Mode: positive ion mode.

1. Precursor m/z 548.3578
81.070|110(C6H9+) 95.085|245(C7H11+) 107.085|93(C8H11+) 109.101|182(C8H13+)
119.086|78(C9H11+) 121.101|79 123.117|94 126.022|150
149.132|82(C11H17+) 156.065|112(C7H10NO3+) 182.081|99(C9H12NO3+) 184.073|252(C9H12O4+•)
205.195|139(C15H25+) 252.122|124(C13H18NO4+) 452.315|184(C29H42NO3+) 470.327|351(C29H44NO4+)
530.347|203(C31H48NO6+) 548.359|1000(C31H50NO7+ precursor)
Interpretation: The ion is best explained as C31H50NO7+. Elutes at 352 s.

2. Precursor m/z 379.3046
57.070|252(C4H9+) 71.086|265(C5H11+) 73.065|50(C4H9O+) 83.086|40(C6H11+)
85.101|269(C6H13+) 89.060|1000(C4H9O2+) 99.117|25 107.070|27
133.086|337 151.096|25 177.112|53(C8H17O4+) 239.149|47(C10H23O6+)
379.302|56(C20H43O6+ precursor)
Interpretation: Ion formula C20H43O6+; adduct and structure open. Class: Organooxygen compounds. Confidence 1.00. Elutes at 380 s.

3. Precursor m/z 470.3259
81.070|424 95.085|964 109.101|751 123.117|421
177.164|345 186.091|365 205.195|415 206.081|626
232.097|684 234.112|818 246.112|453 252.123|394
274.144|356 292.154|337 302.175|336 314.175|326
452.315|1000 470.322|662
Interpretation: No annotation. Elutes at 395 s.

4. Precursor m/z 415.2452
81.070|9 95.085|10(C7H11+) 97.065|7 107.085|9
109.101|11(C8H13+) 119.086|17(C9H11+) 121.101|8 123.117|8
135.116|7 159.116|7 163.148|7 177.164|7
205.120|9 235.130|48(C12H20NaO3+) 265.141|239(C13H22NaO4+) 355.225|27(C21H32NaO3+)
397.312|12 415.245|1000(C23H36NaO5+ precursor)
Interpretation: Ion C23H36NaO5+, likely [M+Na]+ of C23H36O5; structure open. Confidence 0.94. Elutes at 363 s.

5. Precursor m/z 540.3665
95.085|208(C7H11+) 109.101|120(C8H13+) 152.071|190(C8H10NO2+) 166.086|333(C9H12NO2+)
178.086|133(C10H12NO2+) 180.102|166(C10H14NO2+) 192.102|187(C11H14NO2+) 205.195|118(C15H25+)
210.112|370(C11H16NO3+) 216.101|114(C13H14NO2+) 222.112|125(C12H16NO3+) 224.128|113(C12H18NO3+)
236.128|164(C13H18NO3+) 260.128|140(C15H18NO3+) 328.190|118(C20H26NO3+) 436.320|239(C29H42NO2+)
480.348|774(C31H46NO3+) 540.368|1000(C33H50NO5+ precursor)
Interpretation: Ion formula C33H50NO5+; adduct and structure open. Confidence 0.94. Elutes at 370 s.

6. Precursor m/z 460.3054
81.070|158(C6H9+) 95.086|187(C7H11+) 107.086|159(C8H11+) 109.101|232(C8H13+)
119.086|161(C9H11+) 121.101|200 133.101|153 135.080|1000(C9H11O+)
145.101|158(C11H13+) 149.096|221(C10H13O+) 150.091|243(C9H12NO+) 214.144|171(C11H20NO3+)
236.126|364 264.195|148(C16H26NO2+) 340.228|373(C22H30NO2+) 396.291|520
442.294|373(C27H40NO4+) 460.309|199(C27H42NO5+ precursor)
Interpretation: Ion formula C27H42NO5+; adduct and structure open. Confidence 1.00. Elutes at 377 s.

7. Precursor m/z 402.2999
81.034|121(C5H5O+) 81.070|97(C6H9+) 93.070|133(C7H9+) 96.044|147(C5H6NO+)
107.085|125(C8H11+) 135.080|478(C9H11O+) 150.091|103(C9H12NO+) 152.107|490(C9H14NO+)
166.122|158(C10H16NO+) 192.138|132(C12H18NO+) 206.154|484(C13H20NO+) 222.185|140(C14H24NO+)
234.185|89(C15H24NO+) 252.195|273(C15H26NO2+) 356.294|112(C24H38NO+) 366.279|117(C25H36NO+)
384.289|1000(C25H38NO2+) 402.301|262(C25H40NO3+ precursor)
Interpretation: Ion formula C25H40NO3+; adduct and structure open. Confidence 1.00. Elutes at 393 s.

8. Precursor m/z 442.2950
69.070|48(C5H9+) 79.054|46(C6H7+) 81.070|100(C6H9+) 93.070|150(C7H9+)
95.086|137(C7H11+) 105.070|95(C8H9+) 107.086|114(C8H11+) 109.101|85(C8H13+)
111.080|47(C7H11O+) 119.085|65(C9H11+) 121.101|85 133.101|145
134.096|1000(C9H12N+) 135.117|95 151.112|53(C10H15O+) 180.102|612(C10H14NO2+)
424.284|283(C27H38NO3+) 442.299|56(C27H40NO4+ precursor)
Interpretation: Ion formula C27H40NO4+; adduct and structure open. Confidence 1.00. Elutes at 354 s.

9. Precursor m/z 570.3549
60.081|60(C3H10N+) 86.096|215(C5H12N+) 104.107|854(C5H14NO+) 125.000|81(C2H6O4P+)
184.073|1000(C5H15NO4P+) 552.343|26 570.354|52(C30H53NO7P+ precursor)
Interpretation: Level 3: LPC 22:5 | C30H52NO7P | [M+H]+. Double-bond position and branching are not determined. Elutes at 374 s.

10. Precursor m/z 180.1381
55.055|137(C4H7+) 67.055|16(C5H7+) 81.070|53(C6H9+) 83.086|293(C6H11+)
96.044|151(C5H6NO+) 98.060|116(C5H8NO+) 109.101|42(C8H13+) 110.060|662(C6H8NO+)
112.076|13(C6H10NO+) 123.117|72 124.076|81(C7H10NO+) 138.091|39(C8H12NO+)
152.143|18(C10H18N+) 180.138|1000(C11H18NO+ precursor)
Interpretation: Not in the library, but it fragments like *NCCCCC with * = one 10:3 acyl chain offset by -56.0626 = -C4H8. Likely C11H17NO, observed as [M+H]+. Reads as C4H8 fewer (shorter chain). Elutes at 352 s.

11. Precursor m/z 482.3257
81.070|86(C6H9+) 95.086|144(C7H11+) 104.107|72(C5H14NO+) 109.101|58(C8H13+)
152.071|281(C8H10NO2+) 166.086|732(C9H12NO2+) 178.086|200(C10H12NO2+) 180.102|236(C10H14NO2+)
191.179|96(C14H23+) 192.102|193(C11H14NO2+) 206.118|56(C12H16NO2+) 216.102|157(C13H14NO2+)
218.117|95(C13H16NO2+) 234.111|68(C13H16NO3+) 284.164|179(C18H22NO2+) 298.180|91(C19H24NO2+)
422.305|787(C28H40NO2+) 482.329|1000(C30H44NO4+ precursor)
Interpretation: Ion formula C30H44NO4+; adduct and structure open. Confidence 0.93. Elutes at 375 s.

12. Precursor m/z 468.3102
81.070|191(C6H9+) 83.086|134(C6H11+) 95.085|418(C7H11+) 109.101|320(C8H13+)
121.101|117 123.117|145 149.132|113(C11H17+) 163.148|127(C12H19+)
177.163|181(C13H21+) 232.097|165(C13H14NO3+) 250.107|240(C13H16NO4+) 298.145|119
312.159|169(C19H22NO3+) 412.320|173(C27H42NO2+) 422.305|208(C28H40NO2+) 440.315|158(C28H42NO3+)
450.300|776(C29H40NO3+) 468.311|1000(C29H42NO4+ precursor)
Interpretation: Ion formula C29H42NO4+; adduct and structure open. Confidence 0.99. Elutes at 392 s.

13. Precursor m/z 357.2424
81.070|379(C6H9+) 93.070|295(C7H9+) 95.086|279(C7H11+) 105.070|214(C8H9+)
107.085|247(C8H11+) 109.101|171(C8H13+) 121.065|248 121.101|234
133.101|187 135.080|946 145.101|193(C11H13+) 147.080|217
147.117|181(C11H15+) 159.117|214(C12H15+) 161.096|259 279.211|339(C21H27+)
297.221|1000(C21H29O+) 357.242|443(C23H33O3+ precursor)
Interpretation: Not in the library, but it fragments like Pregnenolone acetate (CC(=O)OC1CCC2(C)C(=CCC3C2CCC2(C)C(C(C)=O)CCC32)C1) offset by -2.0157 = -H2. Formula C23H32O3, [M+H]+. The formula is firmer than the structure. Elutes at 362 s.

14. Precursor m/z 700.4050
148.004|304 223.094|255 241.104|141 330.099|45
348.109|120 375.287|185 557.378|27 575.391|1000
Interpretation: Unassigned. Elutes at 392 s.

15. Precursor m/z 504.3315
76.039|306(C2H6NO2+) 81.070|169(C6H9+) 95.085|333(C7H11+) 107.085|98(C8H11+)
109.101|238(C8H13+) 123.117|155 137.132|107(C10H17+) 151.148|122(C11H19+)
163.148|115(C12H19+) 168.034|311 205.195|233(C15H25+) 241.122|118(C16H17O2+)
255.138|112(C17H19O2+) 365.284|172(C26H37O+) 393.278|1000(C27H37O2+) 411.289|519(C27H39O3+)
468.310|170(C29H42NO4+) 504.329|226(C29H46NO6+ precursor)
Interpretation: Ion formula C29H46NO6+; adduct and structure open. Confidence 1.00. Elutes at 394 s.

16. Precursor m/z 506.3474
81.070|95(C6H9+) 83.086|75(C6H11+) 95.086|249(C7H11+) 104.107|78(C5H14NO+)
109.101|162(C8H13+) 119.086|68(C9H11+) 123.117|85 135.117|75
151.148|82(C11H19+) 162.091|264(C10H12NO+) 177.164|67(C13H21+) 184.073|117(C9H12O4+•)
205.195|109(C15H25+) 382.310|207(C26H40NO+) 410.306|158(C27H40NO2+) 428.316|326(C27H42NO3+)
446.326|773(C27H44NO4+) 506.347|1000(C29H48NO6+ precursor)
Interpretation: Ion formula C29H48NO6+; adduct and structure open. Confidence 1.00. Elutes at 352 s.

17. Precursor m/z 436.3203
95.085|141(C7H11+) 109.101|122(C8H13+) 119.085|105(C9H11+) 133.101|164
145.101|136(C11H13+) 147.117|387(C11H15+) 152.070|208(C8H10NO2+) 159.117|150(C12H15+)
161.132|141(C12H17+) 166.086|412(C9H12NO2+) 173.132|107(C13H17+) 187.148|83(C14H19+)
192.102|236(C11H14NO2+) 201.163|93(C15H21+) 216.102|108(C13H14NO2+) 271.242|699(C20H31+)
297.257|154(C22H33+) 436.321|1000(C29H42NO2+ precursor)
Interpretation: Best ion formula, uncertain: C29H42NO2+. Possibly formed in the source. Confidence 0.75. Elutes at 348 s.

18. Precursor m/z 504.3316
81.070|106(C6H9+) 83.086|62(C6H11+) 95.086|169(C7H11+) 109.101|128(C8H13+)
121.101|60 123.117|69 194.081|81(C10H12NO3+) 205.195|68(C15H25+)
243.211|116(C18H27+) 286.144|72(C17H20NO3+) 298.144|244 300.159|82(C18H22NO3+)
312.159|151 393.279|110(C27H37O2+) 450.300|1000(C29H40NO3+) 468.311|385(C29H42NO4+)
486.319|55(C29H44NO5+) 504.332|218(C29H46NO6+ precursor)
Interpretation: Ion formula C29H46NO6+; adduct and structure open. Confidence 1.00. Elutes at 357 s.

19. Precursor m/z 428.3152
81.070|362(C6H9+) 83.086|307(C6H11+) 95.085|750(C7H11+) 109.101|619(C8H13+)
121.101|254 123.117|361 135.117|224 137.132|260(C10H17+)
149.132|236(C11H17+) 151.148|239(C11H19+) 163.148|249(C12H19+) 177.164|243(C13H21+)
219.210|245(C16H27+) 250.143|209(C14H20NO3+) 255.138|218(C17H19O2+) 393.279|506(C27H37O2+)
410.305|779(C27H40NO2+) 428.317|1000(C27H42NO3+ precursor)
Interpretation: Ion formula C27H42NO3+; adduct and structure open. Confidence 0.99. Elutes at 376 s.

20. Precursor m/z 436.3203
95.085|182(C7H11+) 109.101|170(C8H13+) 119.085|140(C9H11+) 133.101|185
145.101|183(C11H13+) 147.117|479(C11H15+) 152.070|276 159.117|197(C12H15+)
161.132|182(C12H17+) 166.086|547(C9H12NO2+) 173.132|151(C13H17+) 175.148|115(C13H19+)
187.148|121(C14H19+) 192.102|300 201.164|125(C15H21+) 271.242|1000(C20H31+)
297.257|228 436.321|867(C29H42NO2+ precursor)
Interpretation: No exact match. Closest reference: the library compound, CC(C=CC1=C(C)CCCC1(C)C)=CC=CC(C)=CCNC(Cc1ccccc1)C(=O)O ([M+H]+ 434.3054), shifted by +2.0157 (+H2). Ion C29H42NO2+, neutral C29H41NO2. The link is tentative. Elutes at 372 s.

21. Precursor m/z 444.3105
81.070|462(C6H9+) 83.086|347(C6H11+) 95.086|998(C7H11+) 107.085|249(C8H11+)
109.101|756(C8H13+) 121.101|304 123.117|421 135.117|241
137.132|299(C10H17+) 149.133|265(C11H17+) 151.148|318(C11H19+) 163.148|238(C12H19+)
177.163|232(C13H21+) 205.195|273(C15H25+) 366.287|318 408.290|468(C27H38NO2+)
426.301|723(C27H40NO3+) 444.313|1000(C27H42NO4+ precursor)
Interpretation: Best ion formula, uncertain: C27H42NO4+. Confidence 0.78. Elutes at 367 s.

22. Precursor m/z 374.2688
81.034|149(C5H5O+) 81.070|137(C6H9+) 85.028|118(C4H5O2+) 93.070|186(C7H9+)
107.085|160(C8H11+) 124.076|706(C7H10NO+) 135.080|389(C9H11O+) 138.091|191(C8H12NO+)
164.107|256(C10H14NO+) 178.123|848(C11H16NO+) 192.138|130(C12H18NO+) 194.154|192(C12H20NO+)
206.154|125(C13H20NO+) 224.165|105(C13H22NO2+) 328.262|89(C22H34NO+) 338.248|93(C23H32NO+)
356.258|1000(C23H34NO2+) 374.270|212(C23H36NO3+ precursor)
Interpretation: Ion formula C23H36NO3+; adduct and structure open. Class: Prenol lipids. Confidence 0.99. Elutes at 360 s.

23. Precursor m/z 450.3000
81.070|72(C6H9+) 95.085|122(C7H11+) 109.101|95(C8H13+) 123.117|61
184.076|117(C12H10NO+) 186.091|80(C12H12NO+) 198.091|49(C13H12NO+) 206.117|109(C12H16NO2+)
230.081|117(C13H12NO3+) 232.096|60(C13H14NO3+) 244.097|80(C14H14NO3+) 248.128|49(C14H18NO3+)
285.257|48(C21H33+) 298.144|100(C18H20NO3+) 300.160|47(C18H22NO3+) 312.159|58(C19H22NO3+)
404.295|132(C28H38NO+) 450.298|1000(C29H40NO3+ precursor)
Interpretation: Formula only (level 4): ion C29H40NO3+; adduct uncertain. Elutes at 373 s.

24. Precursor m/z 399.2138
81.070|73(C6H9+) 85.029|33(C4H5O2+) 93.070|37(C7H9+) 95.086|107(C7H11+)
107.085|44(C8H11+) 109.101|90(C8H13+) 119.085|41(C9H11+) 121.101|50
123.117|50 133.101|35 159.117|43(C12H15+) 161.132|33(C12H17+)
163.148|50(C12H19+) 173.132|35(C13H17+) 177.164|39(C13H21+) 219.099|66(C11H16NaO3+)
249.110|344(C12H18NaO4+) 399.213|1000(C22H32NaO5+ precursor)
Interpretation: Ion C22H32NaO5+, likely [M+Na]+ of C22H32O5; structure open. Confidence 0.96. Elutes at 387 s.

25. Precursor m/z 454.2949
91.054|217(C7H7+) 93.070|210(C7H9+) 95.086|303(C7H11+) 96.081|716(C6H10N+)
105.070|356(C8H9+) 119.086|885(C9H11+) 131.085|279(C10H11+) 137.096|514(C9H13O+)
138.091|576(C8H12NO+) 140.070|338(C7H10NO2+) 143.085|277(C11H11+) 157.101|276(C12H13+)
159.117|379(C12H15+) 164.107|261(C10H14NO+) 171.117|1000(C13H15+) 197.132|491(C15H17+)
213.164|481(C16H21+) 377.247|217(C26H33O2+)
Interpretation: Ion formula C28H40NO4+; adduct and structure open. Confidence 0.96. Elutes at 357 s.

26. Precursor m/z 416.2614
89.042|228(C4H9S+) 95.086|156(C7H11+) 107.085|109(C8H11+) 119.085|118(C9H11+)
121.065|188(C8H9O+) 133.101|150 135.080|1000(C9H11O+) 135.116|118
136.076|359(C8H10NO+) 145.101|232(C11H13+) 149.096|279(C10H13O+) 163.112|790(C11H15O+)
192.138|115(C12H18NO+) 206.154|107(C13H20NO+) 212.110|100(C11H18NOS+) 350.248|364(C24H32NO+)
368.258|883(C24H34NO2+) 416.260|308(C25H38NO2S+ precursor)
Interpretation: Best ion formula, uncertain: C25H38NO2S+. Confidence 0.72. Elutes at 393 s.

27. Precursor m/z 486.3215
81.070|104(C6H9+) 95.085|231(C7H11+) 109.101|184(C8H13+) 121.101|72
123.117|107 135.117|72 147.080|168(C10H11O+) 151.148|90(C11H19+)
168.065|226(C8H10NO3+) 205.195|184(C15H25+) 367.299|172(C26H39O+) 394.310|241(C27H40NO+)
412.320|170(C27H42NO2+) 422.306|85(C28H40NO2+) 440.316|449(C28H42NO3+) 450.301|132(C29H40NO3+)
468.311|461(C29H42NO4+) 486.321|1000(C29H44NO5+ precursor)
Interpretation: Ion formula C29H44NO5+; adduct and structure open. Confidence 0.97. Elutes at 386 s.

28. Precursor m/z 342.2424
95.086|139(C7H11+) 96.044|255(C5H6NO+) 110.060|670(C6H8NO+) 121.065|169(C8H9O+)
124.076|153(C7H10NO+) 135.080|1000(C9H11O+) 138.091|641(C8H12NO+) 145.101|342(C11H13+)
149.096|247(C10H13O+) 152.107|155(C9H14NO+) 163.112|393(C11H15O+) 166.123|332(C10H16NO+)
180.138|146(C11H18NO+) 192.138|130(C12H18NO+) 222.185|277(C14H24NO+) 298.216|121(C20H28NO+)
324.232|353(C22H30NO+) 342.243|737(C22H32NO2+ precursor)
Interpretation: Ion formula C22H32NO2+; adduct and structure open. Confidence 0.99. Elutes at 351 s.

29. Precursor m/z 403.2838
81.070|132(C6H9+) 95.085|342(C7H11+) 107.086|100(C8H11+) 109.101|285(C8H13+)
121.101|125 123.117|151 135.117|131 137.060|891(C8H9O2+)
149.060|511(C9H9O2+) 149.133|128(C11H17+) 151.148|107(C11H19+) 163.148|93(C12H19+)
165.054|173(C9H9O3+) 177.163|94(C13H21+) 205.195|938(C15H25+) 367.263|221(C25H35O2+)
385.273|1000(C25H37O3+) 403.283|479(C25H39O4+ precursor)
Interpretation: Ion formula C25H39O4+; adduct and structure open. Confidence 1.00. Elutes at 370 s.

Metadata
Source given for the study: environmental samples
Acquired on: Q Exactive
Study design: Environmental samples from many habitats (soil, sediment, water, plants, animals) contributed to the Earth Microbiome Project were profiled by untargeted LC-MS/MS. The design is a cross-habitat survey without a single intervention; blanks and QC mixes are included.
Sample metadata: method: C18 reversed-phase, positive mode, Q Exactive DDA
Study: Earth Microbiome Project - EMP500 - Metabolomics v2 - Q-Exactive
